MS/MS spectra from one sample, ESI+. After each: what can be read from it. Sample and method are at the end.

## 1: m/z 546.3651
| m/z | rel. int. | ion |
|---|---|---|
| 103.039 | 100 | C4H7O3+ |
| 121.065 | 18 | C8H9O+ |
| 133.086 | 10 | C6H13O3+ |
| 147.065 | 11 | C6H11O4+ |
| 147.080 | 6 | C10H11O+ |
| 165.091 | 26 | C10H13O2+ |
| 191.092 | 3 |  |
| 209.117 | 11 | C12H17O3+ |
| 233.190 | 19 | C16H25O+ |
| 235.117 | 7 | C10H19O6+ |
| 277.216 | 33 | C18H29O2+ |
| 291.232 | 4 |  |
| 417.212 | 5 | C20H33O9+ |
| 546.362 | 5 | C28H52NO9+ precursor |
What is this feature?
Ion C28H52NO9+, likely [M+NH4]+ of C28H48O9; structure open. Retention time: 955 s.
Ranked candidates for C28H48O9 [M+NH4]+: CC(C)(C)CC(C)(C)c1ccc(OCCOCCOCCOCCOCCOCCOCC(=O)O)cc1 (in silico), p=0.21 | not listed, p=0.79

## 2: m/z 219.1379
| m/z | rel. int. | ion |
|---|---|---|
| 107.049 | 2 | C7H7O+ |
| 119.049 | 2 | C8H7O+ |
| 131.086 | 4 | C10H11+ loss of C4H8O2 |
| 135.080 | 12 | C9H11O+ loss of C5H8O |
| 145.065 | 2 | C10H9O+ loss of C4H10O |
| 149.060 | 7 | C9H9O2+ loss of C5H10 |
| 149.096 | 3 | C10H13O+ loss of C4H6O |
| 163.075 | 2 | C10H11O2+ loss of C4H8 |
| 173.096 | 7 | C12H13O+ loss of C2H6O |
| 175.112 | 4 | C12H15O+ loss of C2H4O |
| 177.091 | 1 | C11H13O2+ loss of C3H6 |
| 191.106 | 5 | C12H15O2+ loss of C2H4 |
| 201.127 | 10 | C14H17O+ loss of H2O |
| 219.138 | 100 | C14H19O2+ precursor |
Annotation?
Composition C14H19O2+; not identified further. Retention time: 1018 s.

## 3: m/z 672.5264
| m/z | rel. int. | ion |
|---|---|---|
| 97.101 | 7 | C7H13+ |
| 99.081 | 4 | C6H11O+ |
| 101.096 | 6 | C6H13O+ |
| 103.039 | 3 |  |
| 115.075 | 12 | C6H11O2+ |
| 115.112 | 52 | C7H15O+ |
| 117.091 | 75 | C6H13O2+ |
| 133.085 | 4 | C6H13O3+ |
| 140.143 | 4 |  |
| 157.121 | 2 |  |
| 173.153 | 100 | C10H21O2+ |
| 175.133 | 6 | C9H19O3+ |
| 215.127 | 4 |  |
| 227.201 | 4 | C14H27O2+ |
Annotation?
Ion C34H74NO11+, likely [M+NH4]+ of C34H70O11; structure open. Retention time: 1053 s.
Ranked candidates for C34H70O11 [M+NH4]+: CCCCOC(C)COC(C)COC(C)COC(C)COC(C)COC(C)COC(C)COC(C)COC(C)COC(C)CO, p=0.15 | CCCCOCC(C)OCC(C)OCC(C)OCC(C)OCC(C)OCC(C)OCC(C)OCC(C)OCC(C)OCC(C)O (in silico), p=0.12 | not listed, p=0.73

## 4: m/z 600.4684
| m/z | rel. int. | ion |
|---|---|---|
| 97.101 | 5 | C7H13+ |
| 99.117 | 3 |  |
| 111.117 | 4 | C8H15+ |
| 113.132 | 2 |  |
| 117.091 | 11 | C6H13O2+ |
| 131.070 | 4 |  |
| 133.086 | 100 | C6H13O3+ |
| 140.143 | 5 |  |
| 169.195 | 4 |  |
| 177.112 | 29 | C8H17O4+ |
| 221.138 | 3 |  |
| 257.247 | 5 | C16H33O2+ |
| 460.411 | 3 |  |
| 487.422 | 3 |  |
Identity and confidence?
Composition C30H66NO10+; not identified further. Retention time: 1083 s.

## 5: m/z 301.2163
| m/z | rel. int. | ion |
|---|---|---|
| 140.143 | 4 |  |
| 149.059 | 3 |  |
| 188.083 | 13 | C12H12O2+• |
| 189.091 | 39 | C12H13O2+ |
| 216.114 | 7 |  |
| 217.122 | 100 | C14H17O2+ loss of C6H12 |
| 301.216 | 40 | C20H29O2+ precursor |
What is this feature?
Composition C20H29O2+; not identified further. Retention time: 1144 s.

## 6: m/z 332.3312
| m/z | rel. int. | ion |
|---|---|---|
| 91.054 | 17 | C7H7+ |
| 240.268 | 27 | C16H34N+ loss of C7H8 |
| 332.331 | 100 | C23H42N+ precursor |
Which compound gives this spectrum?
[M]+ of C23H42N: Benzyl-dimethyl-tetradecylammonium, CCCCCCCCCCCCCC[N+](C)(C)Cc1ccccc1, or an isomer much like it. Class: Benzene and substituted derivatives. Retention time: 1152 s.
Ranked candidates for C23H42N [M]+: Benzyl-dimethyl-tetradecylammonium, CCCCCCCCCCCCCC[N+](C)(C)Cc1ccccc1, p=0.48 | not listed, p=0.52

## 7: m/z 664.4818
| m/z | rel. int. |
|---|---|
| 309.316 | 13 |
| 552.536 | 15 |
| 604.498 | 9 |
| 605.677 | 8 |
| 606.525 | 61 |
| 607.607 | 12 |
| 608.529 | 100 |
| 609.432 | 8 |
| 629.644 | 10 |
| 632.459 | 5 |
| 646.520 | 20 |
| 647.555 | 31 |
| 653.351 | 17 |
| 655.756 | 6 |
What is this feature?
Unknown. Retention time: 1184 s.

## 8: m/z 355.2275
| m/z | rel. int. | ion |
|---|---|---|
| 107.049 | 12 | C7H7O+ |
| 121.028 | 6 | C7H5O2+ |
| 135.080 | 79 | C9H11O+ |
| 149.060 | 66 | C9H9O2+ |
| 149.096 | 4 | C10H13O+ |
| 151.075 | 6 | C9H11O2+ |
| 163.075 | 5 | C10H11O2+ |
| 177.091 | 30 | C11H13O2+ |
| 215.143 | 5 | C15H19O+ |
| 233.153 | 93 | C15H21O2+ |
| 243.101 | 4 | C15H15O3+ |
| 285.009 | 27 |  |
| 299.164 | 87 | C19H23O3+ loss of C4H8 |
| 355.226 | 100 | C23H31O3+ precursor |
What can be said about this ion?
Ion C23H31O3+, likely [M+H]+ of C23H30O3; structure open. Retention time: 1200 s.

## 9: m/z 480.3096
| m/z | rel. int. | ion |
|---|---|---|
| 95.086 | 4 |  |
| 97.101 | 3 |  |
| 102.091 | 3 |  |
| 109.101 | 6 | C8H13+ |
| 121.101 | 3 |  |
| 123.117 | 7 | C9H15+ |
| 165.164 | 4 |  |
| 195.138 | 7 | C12H19O2+ |
| 202.107 | 6 | C9H16NO4+ |
| 209.153 | 4 | C13H21O2+ |
| 255.159 | 5 | C14H23O4+ |
| 339.289 | 100 | C21H39O3+ |
| 420.258 | 7 |  |
| 424.297 | 4 |  |
What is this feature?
lysophosphatidylethanolamine; LPE 18:1; C23H46NO7P; [M+H]+. Retention time: 1206 s.

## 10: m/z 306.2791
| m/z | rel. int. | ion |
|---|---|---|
| 95.086 | 38 | C7H11+ |
| 109.101 | 43 | C8H13+ |
| 113.096 | 16 | C7H13O+ |
| 123.117 | 18 | C9H15+ |
| 124.112 | 12 | C8H14N+ |
| 127.112 | 66 | C8H15O+ |
| 138.128 | 12 | C9H16N+ |
| 141.127 | 26 | C9H17O+ |
| 155.143 | 32 | C10H19O+ |
| 166.159 | 26 | C11H20N+ |
| 180.174 | 52 | C12H22N+ |
| 278.284 | 40 | C19H36N+ loss of CO |
| 288.268 | 18 | C20H34N+ loss of H2O |
| 306.279 | 100 | C20H36NO+ precursor |
Identity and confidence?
Composition C20H36NO+; not identified further. Retention time: 1276 s.

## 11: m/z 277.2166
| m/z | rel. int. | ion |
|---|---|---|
| 95.086 | 1 | C7H11+ |
| 111.117 | 4 | C8H15+ |
| 119.049 | 2 | C8H7O+ |
| 135.080 | 7 | C9H11O+ |
| 137.060 | 2 | C8H9O2+ |
| 137.133 | 2 | C10H17+ |
| 147.080 | 7 | C10H11O+ |
| 149.096 | 2 | C10H13O+ |
| 151.075 | 11 | C9H11O2+ |
| 161.096 | 1 | C11H13O+ |
| 163.112 | 3 | C11H15O+ |
| 165.091 | 17 | C10H13O2+ |
| 175.112 | 17 | C12H15O+ |
| 277.216 | 100 | C18H29O2+ precursor |
What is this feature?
Composition C18H29O2+; not identified further. Retention time: 1353 s.

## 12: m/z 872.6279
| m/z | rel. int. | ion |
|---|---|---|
| 133.086 | 13 | C6H13O3+ |
| 177.112 | 3 |  |
| 309.279 | 100 | C20H37O2+ |
| 353.305 | 2 |  |
What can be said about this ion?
Ion C44H90NO15+, likely [M+NH4]+ of C44H86O15; structure open. Retention time: 1403 s.
Ranked candidates for C44H86O15 [M+NH4]+: CCCCCCCCC=CCCCCCCCC(=O)OCCOCCOCCOCCOCCOCCOCCOCCOCCOCCOCCOCCOCCO (in silico), p=0.20 | not listed, p=0.80

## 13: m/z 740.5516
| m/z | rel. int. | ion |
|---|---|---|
| 133.086 | 11 | C6H13O3+ |
| 177.112 | 2 |  |
| 309.279 | 100 | C20H37O2+ |
What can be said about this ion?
Ion C38H78NO12+, likely [M+NH4]+ of C38H74O12; structure open. Retention time: 1446 s.
Ranked candidates for C38H74O12 [M+NH4]+: CCCCCCCCC=CCCCCCCCC(=O)OCCOCCOCCOCCOCCOCCOCCOCCOCCOCCO (in silico), p=0.22 | not listed, p=0.78

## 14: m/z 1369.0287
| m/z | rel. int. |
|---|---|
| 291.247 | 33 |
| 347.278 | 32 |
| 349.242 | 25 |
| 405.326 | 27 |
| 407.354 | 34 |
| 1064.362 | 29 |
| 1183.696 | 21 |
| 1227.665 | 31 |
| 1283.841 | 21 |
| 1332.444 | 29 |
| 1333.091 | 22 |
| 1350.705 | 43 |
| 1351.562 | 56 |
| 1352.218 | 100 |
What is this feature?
No confident match or formula. Retention time: 1724 s.

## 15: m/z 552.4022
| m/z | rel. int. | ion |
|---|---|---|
| 104.107 | 47 | C5H14NO+ |
| 184.073 | 100 | C5H15NO4P+ |
| 258.110 | 2 |  |
| 369.336 | 2 |  |
| 534.391 | 10 | C28H57NO6P+ loss of H2O |
| 552.402 | 21 | C28H59NO7P+ precursor |
Best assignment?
Fragments are those of a lysophosphatidylcholine. Mass fits LPC 20:0, C28H58NO7P, as [M+H]+. Retention time: 1775 s.

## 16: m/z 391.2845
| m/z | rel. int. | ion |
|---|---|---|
| 95.086 | 26 | C7H11+ |
| 97.101 | 21 | C7H13+ |
| 109.101 | 40 | C8H13+ |
| 111.117 | 17 | C8H15+ |
| 121.101 | 16 | C9H13+ |
| 123.117 | 35 | C9H15+ |
| 135.117 | 13 | C10H15+ |
| 137.132 | 21 | C10H17+ |
| 149.023 | 100 | C8H5O3+ |
| 149.060 | 18 | C9H9O2+ |
| 149.132 | 14 | C11H17+ |
| 151.148 | 14 | C11H19+ |
| 307.185 | 19 |  |
| 333.315 | 15 |  |
What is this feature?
Ion C24H39O4+, likely [M+H]+ of C24H38O4; structure open. Retention time: 1792 s.

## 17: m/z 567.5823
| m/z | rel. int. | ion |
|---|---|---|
| 284.294 | 100 | C18H38NO+ |
| 311.294 | 27 | C20H39O2+ |
| 312.297 | 50 |  |
Which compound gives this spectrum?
Composition C36H75N2O2+; not identified further. Retention time: 1843 s.

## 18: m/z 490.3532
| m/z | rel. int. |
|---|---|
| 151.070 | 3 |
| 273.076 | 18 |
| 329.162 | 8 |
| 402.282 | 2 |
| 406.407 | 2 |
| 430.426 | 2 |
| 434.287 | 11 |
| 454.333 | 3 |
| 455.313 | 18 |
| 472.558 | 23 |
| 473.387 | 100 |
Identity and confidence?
No annotation. Retention time: 1968 s.

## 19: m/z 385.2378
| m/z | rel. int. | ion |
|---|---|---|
| 188.083 | 2 |  |
| 189.091 | 6 | C12H13O2+ |
| 217.122 | 28 | C14H17O2+ |
| 255.102 | 3 | C16H15O3+ |
| 270.315 | 4 |  |
| 283.169 | 39 | C19H23O2+ |
| 311.164 | 16 | C20H23O3+ loss of C4H10O |
| 311.236 | 2 | C22H31O+ loss of C2H2O3 |
| 324.326 | 2 |  |
| 329.174 | 13 | C20H25O4+ loss of C4H8 |
| 339.232 | 28 | C23H31O2+ loss of CH2O2 |
| 366.370 | 2 |  |
| 367.227 | 38 | C24H31O3+ loss of H2O |
| 385.237 | 100 | C24H33O4+ precursor |
Identity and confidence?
Composition C24H33O4+; not identified further. Retention time: 1973 s.

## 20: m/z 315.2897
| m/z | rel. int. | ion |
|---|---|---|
| 95.086 | 45 | C7H11+ |
| 97.101 | 10 | C7H13+ |
| 109.101 | 38 | C8H13+ |
| 123.117 | 19 | C9H15+ |
| 137.132 | 14 | C10H17+ |
| 147.116 | 8 | C11H15+ |
| 157.101 | 17 |  |
| 175.147 | 10 |  |
| 189.163 | 16 |  |
| 231.210 | 11 | C17H27+ loss of C2H12O3 |
| 239.236 | 13 | C16H31O+ loss of C3H8O2 |
| 245.226 | 8 | C18H29+ loss of CH10O3 |
| 283.263 | 100 | C18H35O2+ loss of CH4O |
| 296.331 | 9 |  |
What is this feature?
Ion C19H39O3+, likely [M+H]+ of C19H38O3; structure open. Retention time: 2048 s.
Ranked candidates for C19H38O3 [M+H]+: 2-methoxyethyl hexadecanoate, CCCCCCCCCCCCCCCC(=O)OCCOC, p=0.22 | not listed, p=0.78

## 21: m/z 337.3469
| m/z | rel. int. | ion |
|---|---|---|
| 95.085 | 100 | C7H11+ |
| 97.101 | 59 | C7H13+ |
| 99.080 | 19 | C6H11O+ |
| 109.101 | 91 | C8H13+ |
| 111.117 | 48 | C8H15+ |
| 121.101 | 14 | C9H13+ |
| 123.117 | 74 | C9H15+ |
| 125.132 | 15 | C9H17+ |
| 127.111 | 21 | C8H15O+ |
| 137.132 | 40 | C10H17+ |
| 151.148 | 42 | C11H19+ |
| 165.163 | 18 | C12H21+ |
| 319.299 | 64 |  |
| 337.346 | 97 | C23H45O+ precursor |
What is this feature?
Ion C23H45O+, likely [M+H]+ of C23H44O; structure open. Retention time: 2059 s.
Ranked candidates for C23H44O [M+H]+: tricos-14-en-6-one, CCCCCCCCC=CCCCCCCCC(=O)CCCCC, p=0.09 | tricos-14-en-2-one, CCCCCCCCC=CCCCCCCCCCCCC(C)=O, p=0.04 | not listed, p=0.87

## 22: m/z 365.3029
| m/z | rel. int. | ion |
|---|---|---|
| 95.086 | 4 | C7H11+ |
| 97.101 | 4 | C7H13+ |
| 109.101 | 7 | C8H13+ |
| 111.117 | 4 | C8H15+ |
| 113.060 | 3 | C6H9O2+ |
| 121.101 | 2 | C9H13+ |
| 123.117 | 7 | C9H15+ |
| 137.096 | 2 | C9H13O+ |
| 137.132 | 5 | C10H17+ |
| 151.148 | 3 | C11H19+ |
| 155.107 | 2 | C9H15O2+ |
| 165.164 | 2 | C12H21+ |
| 347.330 | 3 |  |
| 365.303 | 100 | C23H41O3+ precursor |
Identity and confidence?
Composition C23H41O3+; not identified further. Retention time: 2073 s.

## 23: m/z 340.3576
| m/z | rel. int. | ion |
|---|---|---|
| 95.086 | 1 | C7H11+ |
| 97.101 | 1 | C7H13+ |
| 102.055 | 1 |  |
| 109.101 | 1 | C8H13+ |
| 111.117 | 1 | C8H15+ |
| 242.246 | 1 | C15H32NO+ loss of C7H14 |
| 256.263 | 1 | C16H34NO+ loss of C6H12 |
| 282.280 | 1 | C18H36NO+ loss of C4H10 |
| 296.331 | 11 | C20H42N+ loss of C2H4O |
| 310.310 | 4 | C20H40NO+ loss of C2H6 |
| 312.326 | 11 | C20H42NO+ loss of C2H4 |
| 324.986 | 1 |  |
| 340.357 | 100 | C22H46NO+ precursor |
Best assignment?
Composition C22H46NO+; not identified further. Retention time: 2157 s.

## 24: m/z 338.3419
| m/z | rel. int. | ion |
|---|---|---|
| 95.086 | 35 | C7H11+ |
| 97.101 | 56 | C7H13+ |
| 100.076 | 22 | C5H10NO+ |
| 109.101 | 30 | C8H13+ |
| 111.117 | 37 | C8H15+ |
| 114.091 | 38 | C6H12NO+ |
| 121.101 | 32 | C9H13+ |
| 128.107 | 28 | C7H14NO+ |
| 135.117 | 41 | C10H15+ |
| 149.132 | 34 | C11H17+ |
| 163.148 | 23 | C12H19+ |
| 303.305 | 53 | C22H39+ loss of H2O + NH3 |
| 321.315 | 40 | C22H41O+ loss of NH3 |
| 338.342 | 100 | C22H44NO+ precursor |
Annotation?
Lipid FA 22:1 amide (C22H43NO, [M+H]+); chains and positions are not fixed. Retention time: 2242 s.

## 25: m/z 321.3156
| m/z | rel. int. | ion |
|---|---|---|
| 95.086 | 9 | C7H11+ |
| 97.101 | 13 | C7H13+ |
| 109.101 | 9 | C8H13+ |
| 111.117 | 9 | C8H15+ |
| 121.101 | 4 | C9H13+ |
| 123.117 | 7 | C9H15+ |
| 125.132 | 3 | C9H17+ |
| 135.117 | 6 | C10H15+ |
| 137.132 | 4 | C10H17+ |
| 149.132 | 5 | C11H17+ |
| 163.148 | 3 | C12H19+ |
| 265.062 | 10 |  |
| 303.304 | 20 | C22H39+ loss of H2O |
| 321.315 | 100 | C22H41O+ precursor |
Best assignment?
Composition C22H41O+; not identified further. Class: Fatty Acyls. Retention time: 2263 s.

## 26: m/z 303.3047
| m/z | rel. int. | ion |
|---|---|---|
| 95.086 | 6 | C7H11+ |
| 107.086 | 4 | C8H11+ |
| 109.101 | 5 | C8H13+ |
| 121.101 | 11 | C9H13+ |
| 123.117 | 3 | C9H15+ |
| 135.117 | 16 | C10H15+ |
| 149.132 | 13 | C11H17+ |
| 163.148 | 8 | C12H19+ |
| 177.164 | 5 | C13H21+ |
| 191.179 | 3 | C14H23+ |
| 205.195 | 3 | C15H25+ loss of C7H14 |
| 233.226 | 3 | C17H29+ loss of C5H10 |
| 247.242 | 3 | C18H31+ loss of C4H8 |
| 303.304 | 100 | C22H39+ precursor |
Identity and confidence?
Composition C22H39+; not identified further. Retention time: 2271 s.
Ranked candidates for C22H38 [M+H]+: CCC=CCC=CCC=CCC=CCCCCCCCCC (in silico), p=0.11 | not listed, p=0.89

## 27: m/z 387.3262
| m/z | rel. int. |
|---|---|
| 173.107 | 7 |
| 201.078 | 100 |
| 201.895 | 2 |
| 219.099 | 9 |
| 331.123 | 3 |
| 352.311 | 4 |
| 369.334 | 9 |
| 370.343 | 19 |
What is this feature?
Unassigned. Retention time: 2297 s.

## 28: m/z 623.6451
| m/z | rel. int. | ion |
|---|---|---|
| 95.085 | 5 | C7H11+ |
| 107.086 | 5 | C8H11+ |
| 119.049 | 9 |  |
| 170.141 | 8 |  |
| 184.073 | 8 |  |
| 233.108 | 4 |  |
| 302.691 | 5 |  |
| 312.326 | 100 | C20H42NO+ |
| 354.229 | 4 |  |
| 443.814 | 4 |  |
| 498.293 | 5 |  |
| 511.255 | 13 |  |
| 549.311 | 8 |  |
| 567.317 | 11 |  |
Identity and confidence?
Composition C40H83N2O2+; not identified further. Retention time: 2320 s.

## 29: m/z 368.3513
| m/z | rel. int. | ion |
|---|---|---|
| 95.085 | 44 | C7H11+ |
| 97.101 | 38 | C7H13+ |
| 109.101 | 52 | C8H13+ |
| 111.117 | 20 | C8H15+ |
| 123.117 | 26 | C9H15+ |
| 125.132 | 9 | C9H17+ |
| 137.132 | 12 | C10H17+ |
| 151.148 | 7 | C11H19+ |
| 165.163 | 4 | C12H21+ |
| 305.320 | 25 | C22H41+ loss of CH5NO2 |
| 311.330 | 23 | C21H43O+ loss of C2H3NO |
| 323.330 | 100 | C22H43O+ loss of CH3NO |
| 340.357 | 41 | C22H46NO+ loss of CO |
| 350.341 | 8 | C23H44NO+ loss of H2O |
Best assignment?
Best ion formula, uncertain: C23H46NO2+. Retention time: 2339 s.

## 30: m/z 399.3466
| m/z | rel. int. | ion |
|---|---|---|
| 97.101 | 3 |  |
| 101.060 | 70 | C5H9O2+ |
| 111.044 | 100 | C6H7O2+ |
| 129.054 | 51 | C6H9O3+ |
| 147.065 | 6 | C6H11O4+ |
| 175.111 | 6 | C12H15O+ |
| 189.127 | 4 | C13H17O+ |
| 199.073 | 5 |  |
| 213.055 | 5 |  |
| 231.174 | 14 |  |
| 273.222 | 4 |  |
| 338.377 | 17 |  |
| 339.381 | 4 |  |
| 368.389 | 5 |  |
Best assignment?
Ion C24H47O4+, likely [M+H]+ of C24H46O4; structure open. Retention time: 2373 s.
Ranked candidates for C24H46O4 [M+H]+: bis(7-methyloctyl) hexanedioate, CC(C)CCCCCCOC(=O)CCCCC(=O)OCCCCCCC(C)C, p=0.15 | not listed, p=0.85

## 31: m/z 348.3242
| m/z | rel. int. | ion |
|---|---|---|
| 94.038 | 1 |  |
| 95.086 | 2 | C7H11+ |
| 107.086 | 1 | C8H11+ |
| 109.101 | 1 | C8H13+ |
| 112.076 | 2 | C6H10NO+ |
| 123.117 | 1 | C9H15+ |
| 138.091 | 4 | C8H12NO+ |
| 180.930 | 1 |  |
| 319.231 | 1 |  |
| 320.330 | 2 | C22H42N+ loss of CO |
| 330.207 | 1 |  |
| 330.314 | 3 | C23H40N+ loss of H2O |
| 348.324 | 100 | C23H42NO+ precursor |
Which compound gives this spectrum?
Formula only (level 4): ion C23H42NO+; adduct uncertain. Retention time: 2423 s.

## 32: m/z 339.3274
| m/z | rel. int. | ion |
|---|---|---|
| 95.086 | 71 | C7H11+ |
| 97.101 | 100 | C7H13+ |
| 107.085 | 20 | C8H11+ |
| 109.101 | 62 | C8H13+ |
| 111.117 | 66 | C8H15+ |
| 121.101 | 51 | C9H13+ |
| 123.117 | 37 | C9H15+ |
| 125.096 | 18 | C8H13O+ |
| 125.132 | 17 | C9H17+ |
| 135.117 | 56 | C10H15+ |
| 149.132 | 37 | C11H17+ |
| 247.242 | 27 |  |
| 265.253 | 29 | C18H33O+ loss of C4H10O |
| 303.304 | 23 |  |
Which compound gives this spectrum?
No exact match. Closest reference: FA 18:1 ethyl ester ([M+H]+ 311.2945), shifted by +28.0313 (+C2H4). Formula C22H42O2, [M+H]+. Reads as C2H4 more (chain two carbons longer, or two methyls). The scaffold is a hypothesis. Retention time: 2543 s.

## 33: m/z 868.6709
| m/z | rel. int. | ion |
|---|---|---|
| 184.073 | 3 |  |
| 227.200 | 97 | C14H27O2+ |
| 255.231 | 100 | C16H31O2+ |
What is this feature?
Ion C46H94NO13+, likely [M+NH4]+ of C46H90O13; structure open. Retention time: 2579 s.
Ranked candidates for C46H90O13 [M+NH4]+: CCCCCCCCCCCCCC(=O)OCCOCCOCCOCCOCCOCCOCCOCCOCCOCCOC(=O)CCCCCCCCCCC (in silico), p=0.22 | not listed, p=0.78

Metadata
Source: Homo sapiens
Instrument: LTQ Orbitrap Velos
Preparation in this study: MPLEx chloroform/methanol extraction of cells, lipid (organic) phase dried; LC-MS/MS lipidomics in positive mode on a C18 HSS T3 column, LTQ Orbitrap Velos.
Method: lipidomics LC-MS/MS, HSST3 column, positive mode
Treatment: icMERS-CoV infection
Material: primary lung fibroblasts
Time: 36 h
Dataset: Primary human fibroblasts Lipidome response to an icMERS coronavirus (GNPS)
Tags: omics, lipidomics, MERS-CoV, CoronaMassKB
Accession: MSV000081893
